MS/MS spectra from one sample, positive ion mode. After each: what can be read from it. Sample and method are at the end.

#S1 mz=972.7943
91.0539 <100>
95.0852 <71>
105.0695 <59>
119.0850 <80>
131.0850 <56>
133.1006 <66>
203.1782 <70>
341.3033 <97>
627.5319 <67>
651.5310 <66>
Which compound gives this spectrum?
Ion C63H106NO6+, likely [M+NH4]+ of C63H102O6; structure open. Likely class: Glycerolipids. Estimated probability 0.99. RT 69.3 min.
Annotated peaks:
- 91.0539: C7H7+
- 95.0852: C7H11+
- 105.0695: C8H9+
- 119.0850: C9H11+
- 131.0850: C10H11+
- 133.1006: C10H13+
- 203.1782: C15H23+
- 341.3033: C21H41O3+
- 627.5319: C41H71O4+
- 651.5310: C43H71O4+

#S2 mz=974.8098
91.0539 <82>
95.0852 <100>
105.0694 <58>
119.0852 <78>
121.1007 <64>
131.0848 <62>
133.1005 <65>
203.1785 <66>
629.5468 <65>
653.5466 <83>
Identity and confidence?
[M+NH4]+ of TG 60:9, C63H104O6 (rule-based lipid annotation). RT 69.6 min.
Annotated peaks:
- 91.0539: C7H7+
- 95.0852: C7H11+
- 105.0694: C8H9+
- 119.0852: C9H11+
- 121.1007: C9H13+
- 131.0848: C10H11+
- 133.1005: C10H13+
- 203.1785: C15H23+
- 629.5468: C41H73O4+
- 653.5466: C43H73O4+

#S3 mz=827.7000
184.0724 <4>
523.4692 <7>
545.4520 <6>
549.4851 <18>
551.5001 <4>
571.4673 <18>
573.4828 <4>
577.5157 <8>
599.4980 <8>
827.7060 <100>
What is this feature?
Ion C51H96NaO6+, likely [M+Na]+ of C51H96O6; structure open. Likely class: Glycerolipids. Estimated probability 0.98. RT 69.7 min.
Annotated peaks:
- 184.0724: C9H12O4+•
- 571.4673: C35H64NaO4+
- 573.4828: C35H66NaO4+
- 599.4980: C37H68NaO4+
- 827.7060: precursor

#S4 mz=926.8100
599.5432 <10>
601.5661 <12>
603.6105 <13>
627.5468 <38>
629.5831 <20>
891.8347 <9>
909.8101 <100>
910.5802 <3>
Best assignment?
Ion formula C59H108NO6+; adduct and structure open. Estimated probability 0.93. RT 70.1 min.
Annotated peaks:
- 629.5831: C42H77O3+
- 909.8101: C59H107NO5+•

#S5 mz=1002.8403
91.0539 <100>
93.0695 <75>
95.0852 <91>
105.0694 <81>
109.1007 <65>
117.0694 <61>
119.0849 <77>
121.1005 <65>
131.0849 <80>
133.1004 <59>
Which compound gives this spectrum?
Ion C65H112NO6+, likely [M+NH4]+ of C65H108O6; structure open. Likely class: Glycerolipids. Estimated probability 0.96. RT 70.3 min.
Annotated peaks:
- 91.0539: C7H7+
- 93.0695: C7H9+
- 95.0852: C7H11+
- 105.0694: C8H9+
- 109.1007: C8H13+
- 117.0694: C9H9+
- 119.0849: C9H11+
- 121.1005: C9H13+
- 131.0849: C10H11+
- 133.1004: C10H13+

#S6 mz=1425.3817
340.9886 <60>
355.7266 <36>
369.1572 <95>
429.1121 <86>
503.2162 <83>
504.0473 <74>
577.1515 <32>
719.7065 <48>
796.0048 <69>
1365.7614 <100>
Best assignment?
Unassigned. RT 70.4 min.

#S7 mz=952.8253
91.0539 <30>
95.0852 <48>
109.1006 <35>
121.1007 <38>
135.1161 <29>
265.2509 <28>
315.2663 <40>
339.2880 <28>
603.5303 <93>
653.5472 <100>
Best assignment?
Level 3: TG 58:6 | C61H106O6 | [M+NH4]+. RT 70.4 min.
Annotated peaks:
- 91.0539: C7H7+
- 95.0852: C7H11+
- 109.1006: C8H13+
- 121.1007: C9H13+
- 135.1161: C10H15+
- 265.2509: C18H33O+
- 315.2663: C22H35O+
- 339.2880: C21H39O3+
- 603.5303: C39H71O4+
- 653.5472: C43H73O4+

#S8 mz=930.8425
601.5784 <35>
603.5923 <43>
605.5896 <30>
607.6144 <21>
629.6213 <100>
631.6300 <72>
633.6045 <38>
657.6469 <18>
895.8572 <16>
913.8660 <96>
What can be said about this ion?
Ion formula C59H112NO6+; adduct and structure open. Estimated probability 0.96. RT 71.8 min.
Annotated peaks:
- 601.5784: C40H75NO2+•
- 607.6144: C44H79+
- 629.6213: C43H81O2+

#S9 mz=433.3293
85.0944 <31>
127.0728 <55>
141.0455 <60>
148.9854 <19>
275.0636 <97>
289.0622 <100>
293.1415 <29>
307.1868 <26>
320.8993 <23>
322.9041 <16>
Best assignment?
No annotation. RT 72.8 min.

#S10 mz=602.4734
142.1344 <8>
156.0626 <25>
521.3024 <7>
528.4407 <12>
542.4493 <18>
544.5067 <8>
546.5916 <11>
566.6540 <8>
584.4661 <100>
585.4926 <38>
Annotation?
Ion formula C37H64NO5+; adduct and structure open. Estimated probability 0.90. RT 74.0 min.
Annotated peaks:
- 528.4407: C34H58NO3+
- 584.4661: C37H62NO4+

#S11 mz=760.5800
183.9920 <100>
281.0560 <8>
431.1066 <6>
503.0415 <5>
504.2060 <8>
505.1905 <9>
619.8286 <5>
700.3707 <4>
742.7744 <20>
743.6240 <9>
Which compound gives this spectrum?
Ion formula C42H83NO8P+; adduct and structure open. Likely class: Glycerophospholipids. Estimated probability 0.94. RT 77.8 min.
Annotated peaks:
- 183.9920: C7H5O4P+•
- 281.0560: C13H14O5P+

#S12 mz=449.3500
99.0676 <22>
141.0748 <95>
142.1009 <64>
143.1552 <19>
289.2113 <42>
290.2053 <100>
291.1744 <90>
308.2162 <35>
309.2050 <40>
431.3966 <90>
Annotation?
No confident match or formula. RT 77.9 min.

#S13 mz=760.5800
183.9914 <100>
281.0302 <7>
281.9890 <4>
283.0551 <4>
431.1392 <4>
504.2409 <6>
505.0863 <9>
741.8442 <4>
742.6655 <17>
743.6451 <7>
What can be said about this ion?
Ion formula C42H83NO8P+; adduct and structure open. Likely class: Glycerophospholipids. Estimated probability 0.98. RT 84.2 min.
Annotated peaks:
- 183.9914: C7H5O4P+•

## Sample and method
Species: Mus musculus
Instrument: LTQ Orbitrap Velos
Study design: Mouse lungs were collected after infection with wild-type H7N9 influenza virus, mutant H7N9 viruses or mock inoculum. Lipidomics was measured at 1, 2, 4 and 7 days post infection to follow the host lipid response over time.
Sample metadata: method: lipidomics LC-MS/MS positive mode, LTQ Orbitrap Velos; time: 4 days; material: lung
Study: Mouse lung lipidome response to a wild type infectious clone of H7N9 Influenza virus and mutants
